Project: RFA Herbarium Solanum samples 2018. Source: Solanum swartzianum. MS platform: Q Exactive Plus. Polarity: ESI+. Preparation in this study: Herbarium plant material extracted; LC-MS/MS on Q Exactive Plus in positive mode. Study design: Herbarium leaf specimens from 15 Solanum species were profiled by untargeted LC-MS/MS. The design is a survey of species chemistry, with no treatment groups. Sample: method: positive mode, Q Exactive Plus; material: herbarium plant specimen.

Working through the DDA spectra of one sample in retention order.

Spectrum(id=1, precursorMz=655.2648, charge="1+", rtS=559, peak_list=[(121.065, 0.22, "C8H9O+"), (231.065, 0.53, "C13H11O4+"), (263.070, 0.06, "C17H11O3+"), (295.096, 0.11, "C18H15O4+"), (312.099, 0.07), (321.075, 0.89, "C19H13O5+"), (323.092, 0.08), (327.122, 0.18, "C19H19O5+"), (353.102, 0.75, "C20H17O6+"), (394.128, 0.09, "C22H20NO6+"), (488.169, 0.08), (490.185, 0.54, "C28H28NO7+"), (518.180, 0.70, "C29H28NO8+"), (655.263, 1.00, "C37H39N2O9+ precursor")])
ID: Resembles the [M+H]+ spectrum of a known compound (COc1cc(C2c3c(cc(OC)c(O)c3OC)C=C(C(=O)NCCc3ccc(O)cc3)C2C(=O)NCCc2ccc(O)cc2)cc(OC)c1O, m/z 685.2756); the precursor differs by -CH2O. That gives C37H38N2O9 ([M+H]+). The link is tentative.

Spectrum(id=2, precursorMz=329.2319, charge="1+", rtS=569, peak_list=[(67.055, 0.25, "C5H7+"), (71.050, 0.34, "C4H7O+"), (98.984, 0.22), (109.101, 0.27, "C8H13+"), (139.111, 0.34, "C9H15O+"), (185.117, 1.00, "C10H17O3+"), (189.112, 0.22, "C9H17O4+"), (203.127, 0.54, "C10H19O4+"), (264.872, 0.57), (275.200, 0.73, "C18H27O2+ (loss of 3 H2O)"), (282.882, 0.59), (293.210, 0.70, "C18H29O3+ (loss of 2 H2O)"), (311.221, 0.25, "C18H31O4+ (loss of H2O)"), (329.234, 0.21, "C18H33O5+ precursor")])
ID: Composition C18H33O5+; not identified further. Confidence 0.94.

Spectrum(id=3, precursorMz=360.2378, charge="1+", rtS=571, peak_list=[(139.075, 0.15, "C8H11O2+"), (139.111, 0.07, "C9H15O+"), (169.122, 0.08, "C10H17O2+"), (185.117, 0.50, "C10H17O3+"), (217.121, 0.07), (233.153, 0.12, "C15H21O2+"), (235.132, 0.16), (251.164, 0.08, "C15H23O3+"), (253.143, 0.08), (271.169, 0.09, "C18H23O2+ (loss of H11NO4)"), (289.180, 0.23, "C18H25O3+ (loss of H9NO3)"), (307.190, 0.35, "C18H27O4+ (loss of 2 H2O + NH3)"), (325.200, 1.00, "C18H29O5+ (loss of H2O + NH3)"), (343.211, 0.51, "C18H31O6+ (loss of NH3)")])
ID: Composition C18H34NO6+; not identified further. Confidence 1.00.

Spectrum(id=4, precursorMz=343.2112, charge="1+", rtS=571, peak_list=[(57.034, 0.12, "C3H5O+"), (139.075, 0.22, "C8H11O2+"), (139.111, 0.25, "C9H15O+"), (153.091, 0.17, "C9H13O2+"), (185.117, 1.00, "C10H17O3+"), (233.153, 0.18, "C15H21O2+"), (235.133, 0.29), (251.163, 0.13, "C15H23O3+ (loss of C3H8O3)"), (253.142, 0.23), (271.169, 0.13, "C18H23O2+ (loss of H8O4)"), (289.179, 0.38, "C18H25O3+ (loss of 3 H2O)"), (307.190, 0.56, "C18H27O4+ (loss of 2 H2O)"), (325.200, 0.99, "C18H29O5+ (loss of H2O)"), (343.212, 0.16, "C18H31O6+ precursor")])
ID: Composition C18H31O6+; not identified further. Confidence 0.98.

Spectrum(id=5, precursorMz=325.2006, charge="1+", rtS=573, peak_list=[(57.034, 0.12, "C3H5O+"), (121.065, 0.08, "C8H9O+"), (125.096, 0.10, "C8H13O+"), (137.096, 0.13, "C9H13O+"), (139.075, 0.31, "C8H11O2+"), (163.039, 0.07, "C9H7O3+"), (189.112, 0.11, "C9H17O4+"), (233.153, 0.11, "C15H21O2+ (loss of C3H8O3)"), (235.132, 0.14, "C14H19O3+ (loss of C4H10O2)"), (251.163, 0.14, "C15H23O3+ (loss of C3H6O2)"), (271.168, 0.09, "C18H23O2+ (loss of 3 H2O)"), (289.179, 0.27, "C18H25O3+ (loss of 2 H2O)"), (307.190, 0.31, "C18H27O4+ (loss of H2O)"), (325.200, 1.00, "C18H29O5+ precursor")])
ID: Composition C18H29O5+; not identified further. Confidence 1.00.

Spectrum(id=6, precursorMz=256.1330, charge="1+", rtS=582, peak_list=[(89.060, 0.03), (91.054, 0.20, "C7H7+"), (105.034, 1.00, "C7H5O+"), (117.070, 0.59, "C9H9+"), (122.060, 0.05, "C7H8NO+"), (133.086, 0.04), (134.096, 0.59, "C9H12N+"), (238.122, 0.22, "C16H16NO+ (loss of H2O)"), (238.177, 0.01), (239.106, 0.11, "C16H15O2+ (loss of NH3)"), (239.148, 0.04), (256.133, 0.61, "C16H18NO2+ precursor")])
ID: Likely formula C16H17NO2 ([M+H]+, ion C16H18NO2+). Likely class: Benzene and substituted derivatives. Confidence 1.00.
Structure candidates for C16H17NO2 [M+H]+, most likely first: N-Benzoyl-L-phenylalaninol, O=C(NC(CO)Cc1ccccc1)c1ccccc1 42%; none of these 58%

Spectrum(id=7, precursorMz=229.1434, charge="1+", rtS=583, peak_list=[(81.070, 0.07, "C6H9+"), (91.055, 0.02, "C7H7+"), (105.070, 0.04, "C8H9+"), (107.086, 0.02, "C8H11+"), (119.086, 0.04, "C9H11+"), (121.101, 0.04, "C9H13+"), (123.117, 0.09, "C9H15+"), (147.117, 0.42, "C11H15+ (loss of CH6O4)"), (157.101, 0.05, "C12H13+ (loss of H8O4)"), (165.127, 0.31, "C11H17O+ (loss of CH2O2 + H2O)"), (175.112, 0.10, "C12H15O+ (loss of 3 H2O)"), (193.122, 0.07, "C12H17O2+ (loss of 2 H2O)"), (211.132, 0.04), (229.143, 1.00, "C12H21O4+ precursor")])
ID: Level 3: C12H20O4 | [M+H]+ | FA 12:2;O2 or isomer. Belongs to fatty acid.

Spectrum(id=8, precursorMz=295.2263, charge="1+", rtS=586, peak_list=[(67.055, 0.12, "C5H7+"), (69.070, 0.12, "C5H9+"), (81.070, 0.20, "C6H9+"), (93.070, 0.15, "C7H9+"), (95.086, 0.18, "C7H11+"), (99.081, 0.10, "C6H11O+"), (107.086, 0.12, "C8H11+"), (109.101, 0.10, "C8H13+"), (121.101, 0.38, "C9H13+"), (125.096, 0.11, "C8H13O+"), (135.117, 0.27, "C10H15+"), (259.205, 0.23, "C18H27O+ (loss of 2 H2O)"), (277.216, 0.91, "C18H29O2+ (loss of H2O)"), (295.226, 1.00, "C18H31O3+ precursor")])
ID: Composition C18H31O3+; not identified further. Confidence 1.00.

Spectrum(id=9, precursorMz=313.2368, charge="1+", rtS=586, peak_list=[(67.055, 0.15, "C5H7+"), (71.050, 0.10), (81.070, 0.15, "C6H9+"), (93.070, 0.16, "C7H9+"), (95.086, 0.18, "C7H11+"), (107.086, 0.15, "C8H11+"), (109.101, 0.14, "C8H13+"), (121.101, 0.40, "C9H13+"), (135.117, 0.34, "C10H15+"), (149.132, 0.11, "C11H17+"), (259.205, 0.26, "C18H27O+ (loss of 3 H2O)"), (277.216, 1.00, "C18H29O2+ (loss of 2 H2O)"), (295.226, 0.73, "C18H31O3+ (loss of H2O)"), (313.237, 0.57, "C18H33O4+ precursor")])
ID: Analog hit: FA 18:2;O3 | [M+H-H2O]+ | delta +2.0157 | +H2. That gives C18H33O4+. Likely change: two more hydrogens (a reduced form). The scaffold is a hypothesis.

Spectrum(id=10, precursorMz=277.2158, charge="1+", rtS=588, peak_list=[(67.055, 0.05, "C5H7+"), (81.070, 0.08, "C6H9+"), (93.070, 0.07, "C7H9+"), (95.086, 0.06, "C7H11+"), (107.086, 0.06, "C8H11+"), (109.101, 0.04, "C8H13+"), (121.101, 0.25, "C9H13+"), (133.101, 0.03, "C10H13+"), (135.117, 0.23, "C10H15+"), (149.132, 0.07, "C11H17+"), (195.138, 0.04, "C12H19O2+ (loss of C6H10)"), (241.194, 0.03, "C18H25+ (loss of 2 H2O)"), (259.205, 0.08, "C18H27O+ (loss of H2O)"), (277.216, 1.00, "C18H29O2+ precursor")])
ID: Composition C18H29O2+; not identified further. Likely class: Fatty Acyls. Confidence 1.00.

Spectrum(id=11, precursorMz=311.2212, charge="1+", rtS=597, peak_list=[(81.070, 0.08, "C6H9+"), (95.086, 0.09, "C7H11+"), (107.086, 0.05, "C8H11+"), (109.101, 0.07, "C8H13+"), (121.101, 0.08, "C9H13+"), (133.101, 0.06, "C10H13+"), (153.091, 0.06, "C9H13O2+"), (167.106, 0.05, "C10H15O2+"), (247.205, 0.05, "C17H27O+ (loss of CH2O2 + H2O)"), (257.189, 0.08, "C18H25O+ (loss of 3 H2O)"), (265.215, 0.07, "C17H29O2+ (loss of CH2O2)"), (275.200, 0.56, "C18H27O2+ (loss of 2 H2O)"), (293.210, 1.00, "C18H29O3+ (loss of H2O)"), (311.221, 0.23, "C18H31O4+ precursor")])
ID: Composition C18H31O4+; not identified further. Confidence 1.00.

Spectrum(id=12, precursorMz=329.2319, charge="1+", rtS=597, peak_list=[(81.070, 0.04), (95.086, 0.03), (109.101, 0.03), (121.101, 0.04), (153.091, 0.04), (167.106, 0.03), (257.189, 0.05, "C18H25O+ (loss of H8O4)"), (264.872, 0.06), (265.215, 0.08, "C17H29O2+ (loss of CH2O2 + H2O)"), (275.200, 0.30, "C18H27O2+ (loss of 3 H2O)"), (282.884, 0.04), (293.210, 1.00, "C18H29O3+ (loss of 2 H2O)"), (311.221, 0.64, "C18H31O4+ (loss of H2O)"), (329.231, 0.03, "C18H33O5+ precursor")])
ID: Composition C18H33O5+; not identified further. Likely class: Fatty Acyls. Confidence 1.00.

Spectrum(id=13, precursorMz=346.2583, charge="1+", rtS=601, peak_list=[(81.070, 0.16, "C6H9+"), (95.086, 0.09, "C7H11+"), (107.086, 0.10, "C8H11+"), (109.101, 0.08, "C8H13+"), (119.085, 0.09, "C9H11+"), (121.101, 0.11, "C9H13+"), (133.101, 0.11, "C10H13+"), (173.117, 0.18, "C9H17O3+"), (195.138, 0.47), (213.148, 0.67, "C12H21O3+"), (235.169, 0.24, "C15H23O2+"), (257.189, 0.08, "C18H25O+ (loss of H11NO4)"), (275.200, 1.00, "C18H27O2+ (loss of H9NO3)"), (293.210, 0.47, "C18H29O3+ (loss of 2 H2O + NH3)")])
ID: Likely formula C18H32O5 ([M+NH4]+, ion C18H36NO5+). Likely class: Fatty Acyls. Confidence 0.94.

Spectrum(id=14, precursorMz=293.2107, charge="1+", rtS=603, peak_list=[(81.071, 0.10), (95.086, 0.09, "C7H11+"), (105.070, 0.07, "C8H9+"), (107.086, 0.07, "C8H11+"), (119.086, 0.08, "C9H11+"), (121.101, 0.07, "C9H13+"), (131.086, 0.07, "C10H11+"), (133.101, 0.10, "C10H13+"), (145.101, 0.06, "C11H13+"), (147.117, 0.10, "C11H15+"), (205.158, 0.14, "C14H21O+ (loss of C4H8O2)"), (257.190, 0.11, "C18H25O+ (loss of 2 H2O)"), (275.200, 1.00, "C18H27O2+ (loss of H2O)"), (293.210, 0.46, "C18H29O3+ precursor")])
ID: Composition C18H29O3+; not identified further. Confidence 1.00.

Spectrum(id=15, precursorMz=327.2525, charge="1+", rtS=604, peak_list=[(67.055, 0.06, "C5H7+"), (69.070, 0.12, "C5H9+"), (81.070, 0.10, "C6H9+"), (83.086, 0.10, "C6H11+"), (95.086, 0.12, "C7H11+"), (97.101, 0.08, "C7H13+"), (109.101, 0.07, "C8H13+"), (121.101, 0.06, "C9H13+"), (135.117, 0.07, "C10H15+"), (217.194, 0.04, "C16H25+"), (235.205, 0.06, "C16H27O+ (loss of C3H8O3)"), (291.195, 0.04), (309.242, 0.05, "C19H33O3+ (loss of H2O)"), (327.252, 1.00, "C19H35O4+ precursor")])
ID: Composition C19H35O4+; not identified further. Confidence 1.00.

Spectrum(id=16, precursorMz=323.1847, charge="1+", rtS=609, peak_list=[(95.049, 0.05, "C6H7O+"), (117.070, 0.03), (123.044, 0.03), (135.080, 0.03), (189.090, 0.04), (193.086, 0.04), (221.117, 0.03), (241.159, 0.03), (259.169, 0.12, "C17H23O2+ (loss of CH2O2 + H2O)"), (269.153, 0.06, "C18H21O2+ (loss of 3 H2O)"), (277.179, 0.18, "C17H25O3+ (loss of CH2O2)"), (287.164, 1.00, "C18H23O3+ (loss of 2 H2O)"), (305.174, 0.51, "C18H25O4+ (loss of H2O)"), (323.184, 0.36, "C18H27O5+ precursor")])
ID: Composition C18H27O5+; not identified further. Confidence 0.99.

Spectrum(id=17, precursorMz=333.2630, charge="1+", rtS=610, peak_list=[(67.055, 0.07, "C5H7+"), (81.070, 0.16, "C6H9+"), (95.086, 0.21, "C7H11+"), (109.101, 0.14, "C8H13+"), (121.101, 0.06, "C9H13+"), (123.117, 0.11, "C9H15+"), (135.117, 0.05, "C10H15+"), (137.132, 0.06, "C10H17+"), (147.116, 0.04), (161.132, 0.05, "C12H17+"), (243.211, 0.08, "C18H27+ (loss of H10O5)"), (261.221, 0.20, "C18H29O+ (loss of H8O4)"), (279.231, 1.00, "C18H31O2+ (loss of 3 H2O)"), (297.242, 0.49, "C18H33O3+ (loss of 2 H2O)")])
ID: Likely formula C18H36O5 ([M+H]+, ion C18H37O5+). Likely class: Fatty Acyls. Confidence 0.97.

Spectrum(id=18, precursorMz=297.2419, charge="1+", rtS=610, peak_list=[(67.055, 0.07, "C5H7+"), (69.070, 0.04, "C5H9+"), (81.070, 0.15, "C6H9+"), (95.086, 0.20, "C7H11+"), (109.101, 0.15, "C8H13+"), (121.101, 0.06, "C9H13+"), (123.117, 0.10, "C9H15+"), (135.117, 0.07, "C10H15+"), (137.132, 0.05, "C10H17+"), (161.132, 0.04, "C12H17+"), (243.210, 0.07, "C18H27+ (loss of 3 H2O)"), (261.221, 0.21, "C18H29O+ (loss of 2 H2O)"), (279.231, 1.00, "C18H31O2+ (loss of H2O)"), (297.242, 0.46, "C18H33O3+ precursor")])
ID: Composition C18H33O3+; not identified further. Confidence 1.00.

Spectrum(id=19, precursorMz=279.2314, charge="1+", rtS=612, peak_list=[(67.055, 0.10, "C5H7+"), (69.071, 0.05, "C5H9+"), (81.070, 0.18, "C6H9+"), (83.086, 0.04, "C6H11+"), (95.086, 0.21, "C7H11+"), (109.101, 0.16, "C8H13+"), (121.101, 0.08, "C9H13+"), (123.117, 0.10, "C9H15+"), (135.116, 0.06, "C10H15+"), (137.133, 0.05, "C10H17+"), (161.132, 0.05, "C12H17+"), (243.211, 0.07, "C18H27+ (loss of 2 H2O)"), (261.221, 0.18, "C18H29O+ (loss of H2O)"), (279.231, 1.00, "C18H31O2+ precursor")])
ID: Composition C18H31O2+; not identified further. Likely class: Fatty Acyls. Confidence 1.00.

Spectrum(id=20, precursorMz=226.1798, charge="1+", rtS=612, peak_list=[(81.070, 0.08, "C6H9+"), (83.086, 0.08, "C6H11+"), (95.086, 0.07, "C7H11+"), (97.101, 0.05, "C7H13+"), (107.086, 0.04, "C8H11+"), (121.101, 0.05, "C9H13+"), (161.970, 0.04), (163.148, 0.18, "C12H19+ (loss of CH5NO2)"), (173.132, 0.05, "C13H17+ (loss of 2 H2O + NH3)"), (180.174, 0.36, "C12H22N+ (loss of CH2O2)"), (181.158, 0.08, "C12H21O+ (loss of CH3NO)"), (198.185, 0.10, "C12H24NO+ (loss of CO)"), (208.169, 0.04, "C13H22NO+ (loss of H2O)"), (226.180, 1.00, "C13H24NO2+ precursor")])
ID: Composition C13H24NO2+; not identified further. Confidence 1.00.
